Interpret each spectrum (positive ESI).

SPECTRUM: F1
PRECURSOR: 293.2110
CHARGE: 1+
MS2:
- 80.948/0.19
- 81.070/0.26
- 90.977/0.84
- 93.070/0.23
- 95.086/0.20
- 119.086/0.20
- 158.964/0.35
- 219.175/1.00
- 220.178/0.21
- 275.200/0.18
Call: Composition C18H29O3+; not identified further. Observed at 5.3 min.
Assigned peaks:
- 275.200 C18H27O2+
- 219.175 C15H23O+
- 119.086 C9H11+
- 95.086 C7H11+
- 93.070 C7H9+
- 81.070 C6H9+

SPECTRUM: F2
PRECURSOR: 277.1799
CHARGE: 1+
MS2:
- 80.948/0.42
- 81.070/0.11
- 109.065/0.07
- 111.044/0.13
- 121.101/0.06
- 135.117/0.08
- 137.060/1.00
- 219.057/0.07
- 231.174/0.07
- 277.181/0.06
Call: Composition C17H25O3+; not identified further. Observed at 4.4 min.
Assigned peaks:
- 277.181 precursor
- 231.174 C16H23O+
- 137.060 C8H9O2+
- 135.117 C10H15+
- 121.101 C9H13+
- 111.044 C6H7O2+
- 109.065 C7H9O+
- 81.070 C6H9+
Structure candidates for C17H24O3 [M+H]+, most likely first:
- shogaol, CCCCCC=CC(=O)CCc1ccc(O)c(OC)c1, p=0.23
- not listed, p=0.77

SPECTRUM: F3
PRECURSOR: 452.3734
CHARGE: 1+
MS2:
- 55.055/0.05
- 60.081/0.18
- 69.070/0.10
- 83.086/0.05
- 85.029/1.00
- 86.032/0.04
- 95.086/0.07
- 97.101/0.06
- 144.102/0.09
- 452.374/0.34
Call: Composition C27H50NO4+; not identified further. Class: Fatty Acyls. Observed at 5.6 min.
Assigned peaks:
- 452.374 precursor
- 144.102 C7H14NO2+
- 97.101 C7H13+
- 95.086 C7H11+
- 85.029 C4H5O2+
- 83.086 C6H11+
- 69.070 C5H9+
- 60.081 C3H10N+
- 55.055 C4H7+

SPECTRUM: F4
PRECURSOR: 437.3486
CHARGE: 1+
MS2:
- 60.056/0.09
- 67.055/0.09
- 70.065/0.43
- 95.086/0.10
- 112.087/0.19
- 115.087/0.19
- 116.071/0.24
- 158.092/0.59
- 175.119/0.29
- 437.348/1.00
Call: Likely formula C24H44N4O3 ([M+H]+, ion C24H45N4O3+). Class: Carboxylic acids and derivatives. Observed at 4.8 min.
Assigned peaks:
- 437.348 precursor
- 175.119 C6H15N4O2+
- 158.092 C6H12N3O2+
- 116.071 C5H10NO2+
- 115.087 C5H11N2O+
- 112.087 C5H10N3+
- 95.086 C7H11+
- 70.065 C4H8N+
- 67.055 C5H7+

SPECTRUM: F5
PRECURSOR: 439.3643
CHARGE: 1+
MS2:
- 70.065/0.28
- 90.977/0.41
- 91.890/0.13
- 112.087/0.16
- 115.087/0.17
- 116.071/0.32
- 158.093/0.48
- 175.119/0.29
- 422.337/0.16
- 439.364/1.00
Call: Likely formula C24H46N4O3 ([M+H]+, ion C24H47N4O3+). Class: Carboxylic acids and derivatives. Observed at 5.1 min.
Assigned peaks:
- 439.364 precursor
- 422.337 C24H44N3O3+
- 175.119 C6H15N4O2+
- 158.093 C6H12N3O2+
- 116.071 C5H10NO2+
- 115.087 C5H11N2O+
- 112.087 C5H10N3+
- 70.065 C4H8N+

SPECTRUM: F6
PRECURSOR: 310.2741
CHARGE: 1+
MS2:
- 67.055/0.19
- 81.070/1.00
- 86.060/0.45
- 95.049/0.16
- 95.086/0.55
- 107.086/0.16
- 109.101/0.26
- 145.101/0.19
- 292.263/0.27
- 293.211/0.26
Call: Composition C19H36NO2+; not identified further. Observed at 4.6 min.
Assigned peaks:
- 292.263 C19H34NO+
- 145.101 C11H13+
- 109.101 C8H13+
- 107.086 C8H11+
- 95.086 C7H11+
- 95.049 C6H7O+
- 86.060 C4H8NO+
- 81.070 C6H9+
- 67.055 C5H7+

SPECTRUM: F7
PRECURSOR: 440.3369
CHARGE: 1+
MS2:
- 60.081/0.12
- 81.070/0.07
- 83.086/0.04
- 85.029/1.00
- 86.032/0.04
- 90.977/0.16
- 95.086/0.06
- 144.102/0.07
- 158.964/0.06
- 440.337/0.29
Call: CAR 18:2;O, C25H45NO5, [M+H]+; acylcarnitine by its class-specific fragments. Observed at 4.8 min.
Assigned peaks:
- 440.337 precursor
- 144.102 C7H14NO2+
- 95.086 C7H11+
- 85.029 C4H5O2+
- 81.070 C6H9+
- 60.081 C3H10N+

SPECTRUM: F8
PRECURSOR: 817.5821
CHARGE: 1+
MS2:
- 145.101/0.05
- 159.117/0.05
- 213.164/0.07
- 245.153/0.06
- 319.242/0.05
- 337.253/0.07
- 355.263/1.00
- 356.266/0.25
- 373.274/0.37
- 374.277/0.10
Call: Composition C48H81O10+; not identified further. Class: Steroids and steroid derivatives. Observed at 4.3 min.
Assigned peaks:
- 373.274 C24H37O3+
- 355.263 C24H35O2+
- 337.253 C24H33O+
- 319.242 C24H31+
- 245.153 C16H21O2+
- 213.164 C16H21+
- 159.117 C12H15+
- 145.101 C11H13+
Structure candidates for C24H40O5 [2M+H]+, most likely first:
- cholic acid, CC(CCC(=O)O)C1CCC2C3C(O)CC4CC(O)CCC4(C)C3CC(O)C12C, p=0.30
- not listed, p=0.70

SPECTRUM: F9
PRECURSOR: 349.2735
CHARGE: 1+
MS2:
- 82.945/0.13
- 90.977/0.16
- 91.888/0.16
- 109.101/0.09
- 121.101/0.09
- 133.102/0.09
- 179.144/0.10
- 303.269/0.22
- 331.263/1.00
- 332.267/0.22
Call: Composition C22H37O3+; not identified further. Observed at 5.1 min.
Assigned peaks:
- 331.263 C22H35O2+
- 303.269 C21H35O+
- 179.144 C12H19O+
- 133.102 C10H13+
- 121.101 C9H13+
- 109.101 C8H13+

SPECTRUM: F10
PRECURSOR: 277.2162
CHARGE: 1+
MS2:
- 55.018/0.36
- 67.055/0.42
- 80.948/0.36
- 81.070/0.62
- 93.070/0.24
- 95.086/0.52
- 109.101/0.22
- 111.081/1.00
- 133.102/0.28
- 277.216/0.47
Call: Composition C18H29O2+; not identified further. Observed at 5.5 min.
Assigned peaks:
- 277.216 precursor
- 133.102 C10H13+
- 111.081 C7H11O+
- 109.101 C8H13+
- 95.086 C7H11+
- 93.070 C7H9+
- 81.070 C6H9+
- 67.055 C5H7+
- 55.018 C3H3O+

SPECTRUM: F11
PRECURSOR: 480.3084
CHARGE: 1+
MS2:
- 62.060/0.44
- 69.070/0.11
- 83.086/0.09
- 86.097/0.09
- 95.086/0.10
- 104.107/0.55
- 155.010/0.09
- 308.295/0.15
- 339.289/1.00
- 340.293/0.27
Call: Composition C23H47NO7P+; not identified further. Class: Glycerophospholipids. Observed at 5.4 min.
Assigned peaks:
- 339.289 C21H39O3+
- 308.295 C20H38NO+
- 155.010 C3H8O5P+
- 104.107 C5H14NO+
- 95.086 C7H11+
- 86.097 C5H12N+
- 83.086 C6H11+
- 69.070 C5H9+
- 62.060 C2H8NO+

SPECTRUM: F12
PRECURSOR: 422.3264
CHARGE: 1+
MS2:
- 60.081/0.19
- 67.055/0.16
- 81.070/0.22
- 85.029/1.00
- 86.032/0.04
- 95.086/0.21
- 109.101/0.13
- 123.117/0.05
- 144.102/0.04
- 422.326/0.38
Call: acylcarnitine; CAR 18:3; C25H43NO4; [M+H]+. Observed at 5.0 min.
Assigned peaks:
- 422.326 precursor
- 144.102 C7H14NO2+
- 123.117 C9H15+
- 109.101 C8H13+
- 95.086 C7H11+
- 85.029 C4H5O2+
- 81.070 C6H9+
- 67.055 C5H7+
- 60.081 C3H10N+

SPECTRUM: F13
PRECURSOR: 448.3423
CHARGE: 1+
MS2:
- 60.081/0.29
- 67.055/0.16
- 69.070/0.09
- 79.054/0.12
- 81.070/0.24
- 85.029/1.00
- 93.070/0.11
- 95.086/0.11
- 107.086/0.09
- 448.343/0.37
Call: Lipid CAR 20:4 (C27H45NO4, [M+H]+), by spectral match. Double-bond position and branching are not determined. Class: acylcarnitine. Observed at 5.2 min.
Assigned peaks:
- 448.343 precursor
- 107.086 C8H11+
- 95.086 C7H11+
- 93.070 C7H9+
- 85.029 C4H5O2+
- 81.070 C6H9+
- 79.054 C6H7+
- 69.070 C5H9+
- 67.055 C5H7+
- 60.081 C3H10N+

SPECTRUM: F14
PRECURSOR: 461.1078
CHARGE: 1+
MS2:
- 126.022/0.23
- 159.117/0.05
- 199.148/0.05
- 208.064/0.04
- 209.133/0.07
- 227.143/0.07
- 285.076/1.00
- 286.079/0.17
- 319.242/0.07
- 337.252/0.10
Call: Likely formula C22H20O11 ([M+H]+, ion C22H21O11+). Observed at 3.6 min.
Assigned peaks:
- 285.076 C16H13O5+
- 209.133 C16H17+
- 159.117 C12H15+

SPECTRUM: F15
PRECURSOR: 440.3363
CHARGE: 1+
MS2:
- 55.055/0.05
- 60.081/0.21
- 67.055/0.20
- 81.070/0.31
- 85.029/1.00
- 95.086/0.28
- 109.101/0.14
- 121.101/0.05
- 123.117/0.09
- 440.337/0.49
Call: acylcarnitine; CAR 18:2;O; C25H45NO5; [M+H]+. Observed at 4.3 min.
Assigned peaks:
- 440.337 precursor
- 123.117 C9H15+
- 121.101 C9H13+
- 109.101 C8H13+
- 95.086 C7H11+
- 85.029 C4H5O2+
- 81.070 C6H9+
- 67.055 C5H7+
- 60.081 C3H10N+
- 55.055 C4H7+

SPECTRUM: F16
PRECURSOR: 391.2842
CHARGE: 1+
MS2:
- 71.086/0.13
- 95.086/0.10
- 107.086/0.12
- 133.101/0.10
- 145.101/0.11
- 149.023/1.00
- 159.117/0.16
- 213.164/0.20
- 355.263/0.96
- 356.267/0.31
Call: Composition C24H39O4+; not identified further. Class: Steroids and steroid derivatives. Observed at 4.2 min.
Assigned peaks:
- 355.263 C24H35O2+
- 213.164 C16H21+
- 159.117 C12H15+
- 149.023 C8H5O3+
- 145.101 C11H13+
- 133.101 C10H13+
- 107.086 C8H11+
- 95.086 C7H11+
- 71.086 C5H11+

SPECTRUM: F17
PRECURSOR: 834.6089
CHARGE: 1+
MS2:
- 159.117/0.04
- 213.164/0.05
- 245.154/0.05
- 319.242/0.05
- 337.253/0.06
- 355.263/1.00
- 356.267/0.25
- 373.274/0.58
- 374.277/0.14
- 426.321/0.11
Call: Composition C48H84NO10+; not identified further. Observed at 4.3 min.
Assigned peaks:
- 426.321 C24H44NO5+
- 373.274 C24H37O3+
- 355.263 C24H35O2+
- 337.253 C24H33O+
- 319.242 C24H31+
- 245.154 C16H21O2+
- 213.164 C16H21+
- 159.117 C12H15+

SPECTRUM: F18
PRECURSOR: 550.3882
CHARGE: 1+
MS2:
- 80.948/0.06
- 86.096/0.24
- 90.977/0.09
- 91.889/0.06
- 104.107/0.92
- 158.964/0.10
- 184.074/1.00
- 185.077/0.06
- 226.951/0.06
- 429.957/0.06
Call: Fragments are those of a lysophosphatidylcholine. Mass fits LPC 20:1, C28H56NO7P, as [M+H]+. Double-bond position and branching are not determined. Observed at 5.9 min.
Assigned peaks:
- 184.074 C5H15NO4P+
- 104.107 C5H14NO+
- 86.096 C5H12N+

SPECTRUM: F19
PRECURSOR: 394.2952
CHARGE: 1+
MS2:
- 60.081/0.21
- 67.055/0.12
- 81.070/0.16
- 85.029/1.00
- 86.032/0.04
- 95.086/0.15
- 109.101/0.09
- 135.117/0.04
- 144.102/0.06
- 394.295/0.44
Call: CAR 16:3, C23H39NO4, [M+H]+; acylcarnitine by its class-specific fragments. Observed at 4.6 min.
Assigned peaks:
- 394.295 precursor
- 144.102 C7H14NO2+
- 135.117 C10H15+
- 109.101 C8H13+
- 95.086 C7H11+
- 85.029 C4H5O2+
- 81.070 C6H9+
- 67.055 C5H7+
- 60.081 C3H10N+

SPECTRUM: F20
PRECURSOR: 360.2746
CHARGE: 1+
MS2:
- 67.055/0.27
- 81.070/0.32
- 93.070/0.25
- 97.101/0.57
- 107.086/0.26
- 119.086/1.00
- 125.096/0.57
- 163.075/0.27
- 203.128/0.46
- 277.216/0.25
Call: Composition C19H38NO5+; not identified further. Observed at 5.7 min.
Assigned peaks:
- 277.216 C18H29O2+
- 203.128 C10H19O4+
- 163.075 C10H11O2+
- 125.096 C8H13O+
- 119.086 C9H11+
- 107.086 C8H11+
- 97.101 C7H13+
- 93.070 C7H9+
- 81.070 C6H9+
- 67.055 C5H7+

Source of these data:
Species: Mus musculus
Instrument: Q Exactive
Sample: treatment: mono-colonized with Fusobacterium mortiforum; material: feces
Title: Mono-Colonized GF Reporter Mice
